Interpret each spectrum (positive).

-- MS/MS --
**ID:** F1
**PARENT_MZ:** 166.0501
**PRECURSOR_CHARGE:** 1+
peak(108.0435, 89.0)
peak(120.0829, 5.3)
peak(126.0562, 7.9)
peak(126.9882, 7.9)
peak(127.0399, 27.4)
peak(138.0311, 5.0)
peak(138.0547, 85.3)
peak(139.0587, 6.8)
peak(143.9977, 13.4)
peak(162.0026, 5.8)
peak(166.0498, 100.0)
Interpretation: Composition C8H8NO3+; not identified further. RT = 1.3 min.
Fragment ions: 108.0435 C6H6NO+ (loss of C2H2O2); 127.0399 C6H7O3+ (loss of C2HN); 138.0547 C7H8NO2+ (loss of CO); 166.0498 C8H8NO3+ precursor

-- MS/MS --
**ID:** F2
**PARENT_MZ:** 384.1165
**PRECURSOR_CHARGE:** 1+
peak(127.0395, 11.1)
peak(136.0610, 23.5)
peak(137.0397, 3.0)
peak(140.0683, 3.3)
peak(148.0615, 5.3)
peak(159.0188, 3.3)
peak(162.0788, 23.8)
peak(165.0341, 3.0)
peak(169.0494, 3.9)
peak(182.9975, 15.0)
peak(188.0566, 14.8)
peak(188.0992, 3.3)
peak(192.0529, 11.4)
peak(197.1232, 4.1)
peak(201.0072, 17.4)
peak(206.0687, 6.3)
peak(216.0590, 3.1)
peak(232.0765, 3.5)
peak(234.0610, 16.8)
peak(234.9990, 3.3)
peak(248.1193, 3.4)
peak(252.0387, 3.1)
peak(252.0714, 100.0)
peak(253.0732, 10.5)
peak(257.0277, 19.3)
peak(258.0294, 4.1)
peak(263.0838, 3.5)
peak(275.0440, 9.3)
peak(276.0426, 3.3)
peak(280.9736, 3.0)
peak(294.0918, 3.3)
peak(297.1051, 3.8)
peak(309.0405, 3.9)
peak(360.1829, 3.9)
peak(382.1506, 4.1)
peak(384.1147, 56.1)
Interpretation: [M+H]+ of C14H17N5O8. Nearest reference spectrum S-N6-succinyladenosine, O=C(O)CC(Nc1ncnc2c1ncn2C1OC(CO)C(O)C1O)C(=O)O; the fit is partial, so an isomer is as likely. Class: Nucleosides, nucleotides, and analogues > Purine nucleosides. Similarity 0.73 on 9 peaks. RT = 1.4 min.
Fragment ions: 192.0529 C7H6N5O2+; 384.1147 C14H18N5O8+ precursor

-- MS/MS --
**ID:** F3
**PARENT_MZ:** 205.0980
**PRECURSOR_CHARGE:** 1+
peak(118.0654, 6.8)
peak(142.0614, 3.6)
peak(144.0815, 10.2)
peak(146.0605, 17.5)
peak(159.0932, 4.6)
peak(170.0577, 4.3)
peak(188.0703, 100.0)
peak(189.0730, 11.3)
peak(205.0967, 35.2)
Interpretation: Level 2: Tryptophan | C11H12N2O2 | [M+H]+ | NC(Cc1c[nH]c2ccccc12)C(=O)O Alternative with the same formula: O=C(O)CNCc1c[nH]c2ccccc12. Compound class: Organoheterocyclic compounds > Indoles and derivatives. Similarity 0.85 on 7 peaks. RT = 1.5 min.
Fragment ions: 118.0654 C8H8N+ (loss of C3H5NO2); 144.0815 C10H10N+ (loss of CH3NO2); 146.0605 C9H8NO+ (loss of C2H5NO); 159.0932 C10H11N2+ (loss of CH2O2); 188.0703 C11H10NO2+ (loss of NH3); 205.0967 C11H13N2O2+ precursor

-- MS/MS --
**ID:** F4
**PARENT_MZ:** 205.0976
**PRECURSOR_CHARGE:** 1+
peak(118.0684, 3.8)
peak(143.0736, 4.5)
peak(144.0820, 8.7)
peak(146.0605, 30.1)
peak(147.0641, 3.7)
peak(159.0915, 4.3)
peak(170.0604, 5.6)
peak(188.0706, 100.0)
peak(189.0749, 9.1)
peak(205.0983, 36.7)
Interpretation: Tryptophan, C11H12N2O2, [M+H]+, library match (level 2). SMILES NC(Cc1c[nH]c2ccccc12)C(=O)O The spectrum does not separate it from O=C(O)CNCc1c[nH]c2ccccc12. Class: Organoheterocyclic compounds / Indoles and derivatives. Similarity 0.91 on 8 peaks. RT = 1.5 min.
Fragment ions: 144.0820 C10H10N+ (loss of CH3NO2); 146.0605 C9H8NO+ (loss of C2H5NO); 159.0915 C10H11N2+ (loss of CH2O2); 170.0604 C11H8NO+ (loss of H2O + NH3); 188.0706 C11H10NO2+ (loss of NH3); 205.0983 C11H13N2O2+ precursor

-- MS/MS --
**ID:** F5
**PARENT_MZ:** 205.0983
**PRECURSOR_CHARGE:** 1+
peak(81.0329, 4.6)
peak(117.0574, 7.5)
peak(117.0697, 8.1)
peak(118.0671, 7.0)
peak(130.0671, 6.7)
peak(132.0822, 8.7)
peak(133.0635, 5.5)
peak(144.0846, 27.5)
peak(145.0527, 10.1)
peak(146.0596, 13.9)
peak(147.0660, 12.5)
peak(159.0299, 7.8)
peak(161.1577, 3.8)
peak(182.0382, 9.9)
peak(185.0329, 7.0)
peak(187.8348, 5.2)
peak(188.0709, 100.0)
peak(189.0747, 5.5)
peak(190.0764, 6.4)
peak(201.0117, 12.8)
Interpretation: C11H13N2O2+; most likely C11H12N2O2 as [M+H]+. No structure assigned. RT = 1.4 min.
Fragment ions: 81.0329 C5H5O+; 117.0697 C9H9+ (loss of C2H4N2O2); 132.0822 C9H10N+ (loss of C2H3NO2); 145.0527 C9H7NO+•; 146.0596 C9H8NO+ (loss of C2H5NO); 188.0709 C11H10NO2+ (loss of NH3)
Ranked candidates for C11H12N2O2 [M+H]+: 2-(1H-indol-3-ylmethylamino)acetic acid, O=C(O)CNCc1c[nH]c2ccccc12, p=0.29; Tryptophan, NC(Cc1c[nH]c2ccccc12)C(=O)O, p=0.07; other, p=0.64

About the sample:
Organism: Mus musculus
MS platform: maXis
Preparation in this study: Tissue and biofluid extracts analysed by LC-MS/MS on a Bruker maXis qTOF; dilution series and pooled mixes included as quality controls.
Material: liver
Treatment: saline, Streptococcus
Data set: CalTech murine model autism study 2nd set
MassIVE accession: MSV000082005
